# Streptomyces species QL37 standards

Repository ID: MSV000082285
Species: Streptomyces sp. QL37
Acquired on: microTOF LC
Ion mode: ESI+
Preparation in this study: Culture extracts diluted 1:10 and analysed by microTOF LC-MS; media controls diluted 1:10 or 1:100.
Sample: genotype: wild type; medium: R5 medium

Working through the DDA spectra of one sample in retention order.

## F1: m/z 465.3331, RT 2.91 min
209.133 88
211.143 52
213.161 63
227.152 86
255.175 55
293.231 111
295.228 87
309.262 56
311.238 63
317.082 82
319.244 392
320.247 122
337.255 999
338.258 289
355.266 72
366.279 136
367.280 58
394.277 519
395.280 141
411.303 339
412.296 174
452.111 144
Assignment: Fragments: 394.277 C26H36NO2+, 337.255 C24H33O+, 319.244 C24H31+. Level 3: related to the [M+H]+ ion of a known compound, CC(CCC(=O)NCC(=O)NCC(=O)O)C1CCC2C3C(O)CC4CC(O)CCC4(C)C3CC(O)C12C, with -C2H2O2 (-58.0055 Da). (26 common, 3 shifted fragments) Ion C26H45N2O5+, neutral C26H44N2O5. The scaffold is a hypothesis.

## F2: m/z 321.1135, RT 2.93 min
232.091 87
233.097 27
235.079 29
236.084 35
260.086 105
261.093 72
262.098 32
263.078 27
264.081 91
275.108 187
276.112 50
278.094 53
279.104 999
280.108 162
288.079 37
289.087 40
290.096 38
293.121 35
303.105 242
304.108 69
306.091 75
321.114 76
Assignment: Peaks explained: 303.105 C20H15O3+, 289.087 C19H13O3+, 279.104 C18H15O3+, 275.108 C19H15O2+, 261.093 C18H13O2+. Ion formula probably C20H17O4+. Confidence 0.77.

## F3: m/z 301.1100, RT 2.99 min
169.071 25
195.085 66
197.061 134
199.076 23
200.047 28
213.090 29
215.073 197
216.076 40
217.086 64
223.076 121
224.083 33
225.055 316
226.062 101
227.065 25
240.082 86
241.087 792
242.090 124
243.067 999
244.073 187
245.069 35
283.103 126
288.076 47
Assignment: Assigned ions: 243.067 C14H11O4+, 241.087 C15H13O3+, 225.055 C14H9O3+. Likely formula C17H16O5 ([M+H]+, ion C17H17O5+). Confidence 0.94.
Structure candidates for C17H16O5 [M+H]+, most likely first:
21% 4-epi-julichrome Q10, CC(=O)C1c2cc3cccc(O)c3c(O)c2C(=O)CC1(C)O
7% CC(=O)CC1(O)CC(=O)c2c(cc3cccc(O)c3c2O)C1 (in silico)
72% none of these

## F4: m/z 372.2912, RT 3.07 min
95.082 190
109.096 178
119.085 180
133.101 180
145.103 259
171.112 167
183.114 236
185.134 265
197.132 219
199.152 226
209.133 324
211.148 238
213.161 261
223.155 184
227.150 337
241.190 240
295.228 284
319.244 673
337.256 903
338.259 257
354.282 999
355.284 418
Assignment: Fragments: 354.282 C24H36NO+, 337.256 C24H33O+. Ion formula probably C24H38NO2+. Confidence 0.80.

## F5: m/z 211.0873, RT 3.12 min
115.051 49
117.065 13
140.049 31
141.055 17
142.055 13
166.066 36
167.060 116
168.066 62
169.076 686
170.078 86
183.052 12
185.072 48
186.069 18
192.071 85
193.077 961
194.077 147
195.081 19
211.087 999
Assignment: Neutral losses: H2O (water) to 193.077. Level 2: 1-acetyl beta carboline | C13H10N2O | [M+H]+ | CC(=O)c1nccc2c1[nH]c1ccccc12

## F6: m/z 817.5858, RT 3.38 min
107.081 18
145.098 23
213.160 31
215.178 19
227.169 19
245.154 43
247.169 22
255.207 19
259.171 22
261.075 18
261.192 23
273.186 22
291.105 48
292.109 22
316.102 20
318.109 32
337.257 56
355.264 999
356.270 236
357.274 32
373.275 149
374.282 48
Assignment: Fragments: 373.275 C24H37O3+, 355.264 C24H35O2+, 337.257 C17H37O6+, 291.105 C12H19O8+. Ion formula C48H81O10+; adduct and structure open. Likely class: Steroids and steroid derivatives. Confidence 1.00.
Structure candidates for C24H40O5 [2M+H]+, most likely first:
30% cholic acid, CC(CCC(=O)O)C1CCC2C3C(O)CC4CC(O)CCC4(C)C3CC(O)C12C
70% none of these

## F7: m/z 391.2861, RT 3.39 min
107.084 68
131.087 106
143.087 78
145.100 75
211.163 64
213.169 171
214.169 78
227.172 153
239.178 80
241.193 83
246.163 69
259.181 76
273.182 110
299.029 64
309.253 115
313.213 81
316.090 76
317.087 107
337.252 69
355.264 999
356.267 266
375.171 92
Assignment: Fragment formulas: 355.264 C24H35O2+, 273.182 C18H25O2+, 131.087 C10H11+. Ion formula C24H39O4+; adduct and structure open. Likely class: Steroids and steroid derivatives. Confidence 0.98.

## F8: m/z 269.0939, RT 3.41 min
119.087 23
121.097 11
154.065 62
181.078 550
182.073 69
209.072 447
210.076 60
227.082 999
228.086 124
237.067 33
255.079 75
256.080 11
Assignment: Fragments: 255.079 C14H11N2O3+, 227.082 C13H11N2O2+, 209.072 C13H9N2O+, 181.078 C12H9N2+, 154.065 C11H8N+. Likely formula C15H12N2O3 ([M+H]+, ion C15H13N2O3+). Likely class: Harmala alkaloids. Confidence 1.00.
Structure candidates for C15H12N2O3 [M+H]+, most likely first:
14% COC(=O)c1cc2c([nH]c3ccccc32)c(C(C)=O)n1
9% COC(=O)c1cc2c([nH]c3ccccc32)c(C=CO)n1 (in silico)
6% COC(=O)c1nc(C=O)c2[nH]c3ccccc3c2c1C
71% none of these

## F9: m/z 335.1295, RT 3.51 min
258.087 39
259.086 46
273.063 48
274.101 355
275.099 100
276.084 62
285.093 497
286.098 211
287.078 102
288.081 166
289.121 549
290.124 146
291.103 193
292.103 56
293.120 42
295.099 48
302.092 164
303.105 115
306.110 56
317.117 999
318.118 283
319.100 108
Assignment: Assigned ions: 317.117 C21H17O3+, 291.103 C19H15O3+, 289.121 C20H17O2+, 285.093 C20H13O2+. Ion formula C21H19O4+; adduct and structure open. Confidence 0.96.

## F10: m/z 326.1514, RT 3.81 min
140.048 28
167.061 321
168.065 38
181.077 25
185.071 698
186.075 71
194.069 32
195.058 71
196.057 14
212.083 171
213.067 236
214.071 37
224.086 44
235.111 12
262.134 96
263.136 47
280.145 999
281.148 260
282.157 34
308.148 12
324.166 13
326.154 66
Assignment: Peaks explained: 280.145 C17H18N3O+, 185.071 C11H9N2O+, 167.061 C11H7N2+. Likely formula C18H19N3O3 ([M+H]+, ion C18H20N3O3+). Confidence 0.98.
Structure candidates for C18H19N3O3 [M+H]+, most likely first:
12% CCC(C)C(NC(=O)c1cc2c(cn1)[nH]c1ccccc12)C(=O)O
9% CCC(C)C(NC(=O)c1nccc2c1[nH]c1ccccc12)C(=O)O (in silico)
5% CC(C)CC(NC(=O)c1cc2c(cn1)[nH]c1ccccc12)C(=O)O
74% none of these

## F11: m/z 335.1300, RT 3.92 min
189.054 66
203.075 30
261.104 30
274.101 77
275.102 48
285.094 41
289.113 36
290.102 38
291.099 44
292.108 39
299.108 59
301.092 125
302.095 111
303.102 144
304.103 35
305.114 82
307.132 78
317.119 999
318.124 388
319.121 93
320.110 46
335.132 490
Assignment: Precursor ion composition C21H19O4+; no structure assigned.

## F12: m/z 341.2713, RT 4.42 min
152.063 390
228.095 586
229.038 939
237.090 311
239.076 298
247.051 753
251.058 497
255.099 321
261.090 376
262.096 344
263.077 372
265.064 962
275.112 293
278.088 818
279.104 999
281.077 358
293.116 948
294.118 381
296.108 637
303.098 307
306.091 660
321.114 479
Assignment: No confident match or formula.

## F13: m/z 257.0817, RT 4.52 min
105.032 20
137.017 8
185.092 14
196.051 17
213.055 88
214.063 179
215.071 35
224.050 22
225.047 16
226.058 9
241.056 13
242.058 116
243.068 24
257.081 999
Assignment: Fragments: 243.068 C14H11O4+, 215.071 C13H11O3+, 213.055 C13H9O3+, 105.032 C7H5O+. Likely formula C15H12O4 ([M+H]+, ion C15H13O4+). Confidence 0.93.
Structure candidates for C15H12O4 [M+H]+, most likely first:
7% COc1cc(C)c2c(=O)c3c(O)cccc3oc2c1 (in silico)
5% 3,6-dihydroxy-1,8-dimethylxanthen-9-one, Cc1cc(O)cc2oc3cc(O)cc(C)c3c(=O)c12
88% none of these

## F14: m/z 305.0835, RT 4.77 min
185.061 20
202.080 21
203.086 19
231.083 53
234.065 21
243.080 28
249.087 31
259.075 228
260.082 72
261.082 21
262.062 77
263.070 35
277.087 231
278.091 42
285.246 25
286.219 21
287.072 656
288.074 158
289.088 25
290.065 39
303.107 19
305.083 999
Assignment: Main product ions: 287.072 C19H11O3+, 277.087 C18H13O3+, 263.070 C17H11O3+, 259.075 C18H11O2+, 231.083 C17H11O+, 203.086 C16H11+. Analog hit: Tetrangomycin | CC1(O)CC(=O)c2c(ccc3c2C(=O)c2cccc(O)c2C3=O)C1 | [M+H]+ | delta -18.0106 | -H2O. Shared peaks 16, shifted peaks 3. That gives C19H13O4+. The formula is firmer than the structure.

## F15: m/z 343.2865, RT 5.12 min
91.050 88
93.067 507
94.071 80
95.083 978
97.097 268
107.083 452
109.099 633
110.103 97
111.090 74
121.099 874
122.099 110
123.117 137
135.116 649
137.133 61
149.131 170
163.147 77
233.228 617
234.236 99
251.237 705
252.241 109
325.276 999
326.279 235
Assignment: Fragment formulas: 325.276 C20H37O3+, 251.237 C17H31O+, 233.228 C17H29+, 135.116 C10H15+, 121.099 C9H13+, 109.099 C8H13+. [M+H]+ of MG 17:1, C20H38O4. Confidence 0.94.

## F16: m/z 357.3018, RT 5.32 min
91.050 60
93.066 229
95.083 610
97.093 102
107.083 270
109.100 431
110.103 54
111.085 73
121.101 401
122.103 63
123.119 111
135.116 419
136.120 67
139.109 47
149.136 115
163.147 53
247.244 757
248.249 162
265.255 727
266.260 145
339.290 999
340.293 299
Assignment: Peaks explained: 339.290 C21H39O3+, 265.255 C18H33O+, 247.244 C18H31+, 135.116 C10H15+, 121.101 C9H13+, 109.100 C8H13+. [M+H]+ of C21H40O4. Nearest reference: MG 18:1; the fit is partial. Compound class: monoacylglycerol.

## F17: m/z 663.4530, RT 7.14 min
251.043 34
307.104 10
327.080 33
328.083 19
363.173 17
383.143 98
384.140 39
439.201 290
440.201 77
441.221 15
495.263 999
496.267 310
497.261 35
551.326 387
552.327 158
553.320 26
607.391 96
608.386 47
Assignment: The precursor loses C4H8 (butene) to 607.391. Putatively Tris(2,4-di-tert-butylphenyl)phosphate (C42H63O4P, [M+H]+): CC(C)(C)c1ccc(OP(=O)(Oc2ccc(C(C)(C)C)cc2C(C)(C)C)Oc2ccc(C(C)(C)C)cc2C(C)(C)C)c(C(C)(C)C)c1. (Organic acids and derivatives / Organic phosphoric acids and derivatives)
